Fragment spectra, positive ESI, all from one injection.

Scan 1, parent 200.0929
m/z:159.0666 ab:100 label:C8H7N4+ (loss of C2H3N)
m/z:118.0402 ab:75 label:C6H4N3+ (loss of C4H6N2)
m/z:200.0930 ab:71 label:C10H10N5+ (precursor)
m/z:160.0744 ab:33 label:C8H8N4+•
m/z:66.0345 ab:19 label:C4H4N+
m/z:136.0506 ab:16
m/z:173.0822 ab:14 label:C9H9N4+ (loss of HCN)
m/z:132.0557 ab:8 label:C7H6N3+ (loss of C3H4N2)
m/z:133.0634 ab:5
Call: Ion formula C10H10N5+; adduct and structure open. Estimated probability 1.00. Eluted at 1365 s.

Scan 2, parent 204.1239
m/z:204.1242 ab:100 label:C10H14N5+ (precursor)
m/z:163.0978 ab:46 label:C8H11N4+ (loss of C2H3N)
m/z:122.0715 ab:21 label:C6H8N3+ (loss of C4H6N2)
m/z:187.0978 ab:16 label:C10H11N4+ (loss of NH3)
m/z:136.0871 ab:13 label:C7H10N3+ (loss of C3H4N2)
m/z:164.1057 ab:12 label:C8H12N4+•
m/z:162.1026 ab:11 label:C9H12N3+ (loss of CH2N2)
m/z:177.1135 ab:10
m/z:81.0454 ab:10 label:C4H5N2+
m/z:124.0870 ab:8 label:C6H10N3+ (loss of C4H4N2)
m/z:161.0822 ab:7 label:C8H9N4+ (loss of C2H5N)
m/z:110.0718 ab:6 label:C5H8N3+ (loss of C5H6N2)
m/z:95.0608 ab:6 label:C5H7N2+
m/z:148.0870 ab:5 label:C8H10N3+ (loss of C2H4N2)
m/z:121.0762 ab:5 label:C7H9N2+ (loss of C3H5N3)
m/z:83.0609 ab:5 label:C4H7N2+
m/z:162.0788 ab:5 label:C7H8N5+ (loss of C3H6)
m/z:146.0715 ab:5 label:C8H8N3+ (loss of C2H6N2)
Call: Ion formula C10H14N5+; adduct and structure open. Estimated probability 1.00. Eluted at 1365 s.

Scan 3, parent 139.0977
m/z:139.0977 ab:100 label:C6H11N4+ (precursor)
m/z:122.0715 ab:31 label:C6H8N3+ (loss of NH3)
m/z:97.0765 ab:20 label:C5H9N2+ (loss of CH2N2)
m/z:107.0607 ab:18
m/z:98.0717 ab:11 label:C4H8N3+ (loss of C2H3N)
m/z:113.9639 ab:10
m/z:97.0638 ab:9
m/z:112.0873 ab:8 label:C5H10N3+ (loss of HCN)
m/z:81.0452 ab:7 label:C4H5N2+ (loss of C2H6N2)
m/z:56.0501 ab:6 label:C3H6N+ (loss of C3H5N3)
m/z:98.0798 ab:6
m/z:80.0500 ab:5 label:C5H6N+ (loss of CH5N3)
m/z:70.0656 ab:5 label:C4H8N+ (loss of C2H3N3)
m/z:99.0429 ab:5
m/z:112.0506 ab:5
m/z:95.0607 ab:5 label:C5H7N2+ (loss of CH4N2)
m/z:83.0609 ab:5 label:C4H7N2+ (loss of C2H4N2)
m/z:96.0811 ab:5
Call: Ion formula C6H11N4+; adduct and structure open. Estimated probability 1.00. Eluted at 1366 s.

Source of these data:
Instrument: Q Exactive
Method: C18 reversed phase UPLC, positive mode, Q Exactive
Run type: blank
Dataset: Massive Cotton pos gutcontent faeces
